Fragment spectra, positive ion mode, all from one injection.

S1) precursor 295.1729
mz 95.0855 | relInt 43 | label C7H11+
mz 105.0699 | relInt 239 | label C8H9+ (C9H18O2S lost)
mz 107.0856 | relInt 72 | label C8H11+ (C9H16O2S lost)
mz 133.0649 | relInt 323 | label C9H9O+ (C8H18OS lost)
mz 134.0727 | relInt 162 | label C9H10O+•
mz 135.0804 | relInt 999
mz 151.0754 | relInt 191 | label C9H11O2+ (C8H16S lost)
mz 165.0370 | relInt 417 | label C9H9OS+ (C8H18O lost)
mz 167.0526 | relInt 115 | label C9H11OS+ (C8H16O lost)
mz 179.0526 | relInt 145 | label C10H11OS+ (C7H16O lost)
mz 277.1615 | relInt 171 | label C17H25OS+ (H2O lost)
mz 295.1723 | relInt 126 | label C17H27O2S+ (precursor)
Call: Ion formula probably C17H27O2S+. tR 10.3 min.

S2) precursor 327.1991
mz 105.0699 | relInt 85 | label C8H9+
mz 107.0855 | relInt 65 | label C8H11+
mz 133.0649 | relInt 115 | label C9H9O+ (C9H22O2S lost)
mz 134.0727 | relInt 60
mz 135.0805 | relInt 999
mz 137.0961 | relInt 57
mz 151.0754 | relInt 74 | label C9H11O2+ (C9H20OS lost)
mz 165.0370 | relInt 175 | label C9H9OS+ (C9H22O2 lost)
mz 165.0911 | relInt 937
mz 167.0526 | relInt 58 | label C9H11OS+ (C9H20O2 lost)
mz 179.0525 | relInt 69 | label C10H11OS+ (C8H20O2 lost)
mz 277.1620 | relInt 180 | label C17H25OS+ (CH6O2 lost)
mz 295.1727 | relInt 235 | label C17H27O2S+ (CH4O lost)
Call: Ion formula C18H31O3S+; adduct and structure open. tR 10.3 min.

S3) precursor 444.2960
mz 85.0649 | relInt 72 | label C5H9O+
mz 95.0856 | relInt 63 | label C7H11+
mz 97.0648 | relInt 99 | label C6H9O+
mz 101.0597 | relInt 105 | label C5H9O2+
mz 107.0855 | relInt 88 | label C8H11+
mz 111.0805 | relInt 86 | label C7H11O+
mz 121.1012 | relInt 78
mz 123.1168 | relInt 58 | label C9H15+
mz 127.0754 | relInt 194
mz 133.1012 | relInt 84
mz 145.1012 | relInt 72
mz 151.1118 | relInt 77
mz 163.1118 | relInt 67 | label C11H15O+
mz 167.1067 | relInt 73
mz 177.1274 | relInt 58 | label C12H17O+
mz 205.1224 | relInt 155 | label C13H17O2+
mz 223.1330 | relInt 234 | label C13H19O3+
mz 241.1435 | relInt 999 | label C13H21O4+
Call: Ion formula C23H42NO7+; adduct and structure open. tR 10.3 min.

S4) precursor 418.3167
mz 85.0649 | relInt 665 | label C5H9O+
mz 95.0855 | relInt 91 | label C7H11+
mz 107.0856 | relInt 186 | label C8H11+
mz 109.0649 | relInt 134 | label C7H9O+
mz 111.0441 | relInt 105 | label C6H7O2+
mz 111.0805 | relInt 124 | label C7H11O+
mz 111.1169 | relInt 90 | label C8H15+
mz 121.1012 | relInt 143
mz 123.0805 | relInt 94
mz 125.0961 | relInt 102
mz 129.0547 | relInt 119 | label C6H9O3+
mz 131.0856 | relInt 71
mz 139.1118 | relInt 90 | label C9H15O+
mz 149.0962 | relInt 181
mz 167.1068 | relInt 999
mz 183.1017 | relInt 94 | label C10H15O3+
mz 185.1173 | relInt 229 | label C10H17O3+
mz 201.1121 | relInt 214 | label C10H17O4+
Call: C22H44NO6+; most likely C22H40O6 as [M+NH4]+. No structure assigned. tR 10.4 min.

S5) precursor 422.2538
mz 85.0649 | relInt 150 | label C5H9O+
mz 93.0699 | relInt 180 | label C7H9+
mz 95.0856 | relInt 143 | label C7H11+
mz 97.0648 | relInt 195 | label C6H9O+
mz 107.0856 | relInt 143 | label C8H11+
mz 109.0649 | relInt 125 | label C7H9O+
mz 109.1012 | relInt 331 | label C8H13+
mz 111.0805 | relInt 269 | label C7H11O+
mz 119.0856 | relInt 123 | label C9H11+
mz 125.0961 | relInt 121
mz 139.0754 | relInt 587 | label C8H11O2+
mz 151.1119 | relInt 133
mz 155.1067 | relInt 209 | label C9H15O2+
mz 157.0861 | relInt 999 | label C8H13O3+
mz 167.1068 | relInt 146
mz 173.1176 | relInt 317 | label C9H17O3+
mz 183.1743 | relInt 121 | label C12H23O+
mz 311.1854 | relInt 701 | label C17H27O5+ (C6H9NO lost)
Call: Ion formula C23H36NO6+; adduct and structure open. tR 10.4 min.

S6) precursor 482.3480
mz 85.0649 | relInt 360 | label C5H9O+
mz 93.0699 | relInt 277 | label C7H9+
mz 95.0492 | relInt 999 | label C6H7O+
mz 95.0855 | relInt 377 | label C7H11+
mz 99.0441 | relInt 298 | label C5H7O2+
mz 107.0856 | relInt 343 | label C8H11+
mz 109.0649 | relInt 297 | label C7H9O+
mz 113.0597 | relInt 728 | label C6H9O2+
mz 119.0856 | relInt 250 | label C9H11+
mz 121.1012 | relInt 442
mz 123.0804 | relInt 267
mz 125.0961 | relInt 253
mz 133.1012 | relInt 293
mz 145.1012 | relInt 243
mz 167.1068 | relInt 331
mz 183.1019 | relInt 246 | label C10H15O3+
mz 209.1536 | relInt 340 | label C13H21O2+
mz 221.1537 | relInt 502 | label C14H21O2+
Call: Ion formula C27H48NO6+; adduct and structure open. tR 10.4 min.

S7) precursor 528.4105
mz 85.0650 | relInt 77 | label C5H9O+
mz 85.1013 | relInt 218 | label C6H13+
mz 89.0598 | relInt 999 | label C4H9O2+
mz 93.0700 | relInt 62 | label C7H9+
mz 95.0856 | relInt 57 | label C7H11+
mz 99.0441 | relInt 62 | label C5H7O2+
mz 107.0856 | relInt 71 | label C8H11+
mz 109.0649 | relInt 57 | label C7H9O+
mz 111.0805 | relInt 64 | label C7H11O+
mz 117.0911 | relInt 60 | label C6H13O2+
mz 133.0860 | relInt 552
mz 167.1068 | relInt 64
mz 169.1225 | relInt 55 | label C10H17O2+
mz 177.1125 | relInt 150 | label C8H17O4+
mz 183.1021 | relInt 70 | label C10H15O3+
mz 229.2164 | relInt 69 | label C14H29O2+
mz 371.2275 | relInt 59 | label C16H35O9+ (C10H23N lost)
mz 511.3847 | relInt 76 | label C26H55O9+ (NH3 lost)
Call: C26H58NO9+; most likely C26H54O9 as [M+NH4]+. No structure assigned. tR 10.4 min.
Chance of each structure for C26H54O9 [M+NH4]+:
CCCCCCCCCCOCCOCCOCCOCCOCCOCCOCCOCCO, p=46%
CC(C)CCCCCCCOCCOCCOCCOCCOCCOCCOCCOCCO, p=5%
other, p=49%

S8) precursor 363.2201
mz 85.1013 | relInt 239 | label C6H13+
mz 105.0005 | relInt 999 | label C3H5O2S+
mz 177.0216 | relInt 193 | label C6H9O4S+ (C12H26O lost)
Call: C18H35O5S+; most likely C18H34O5S as [M+H]+. No structure assigned. tR 10.5 min.
Chance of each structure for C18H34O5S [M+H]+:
CCCCCCCCCCCCOC(=O)CCS(=O)CCC(=O)O (in silico), p=12%
other, p=88%

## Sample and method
Source given for the study: environmental samples
Instrument: Q Exactive
Preparation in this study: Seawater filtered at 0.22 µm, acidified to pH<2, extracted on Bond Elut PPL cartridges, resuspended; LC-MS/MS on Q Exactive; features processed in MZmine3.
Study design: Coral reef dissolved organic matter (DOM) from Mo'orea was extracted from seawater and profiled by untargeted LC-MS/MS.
Method: Q Exactive LC-MS/MS, PPL extract
Setting: coral reef, Mo'orea
Material: seawater DOM (PPL extract)
Data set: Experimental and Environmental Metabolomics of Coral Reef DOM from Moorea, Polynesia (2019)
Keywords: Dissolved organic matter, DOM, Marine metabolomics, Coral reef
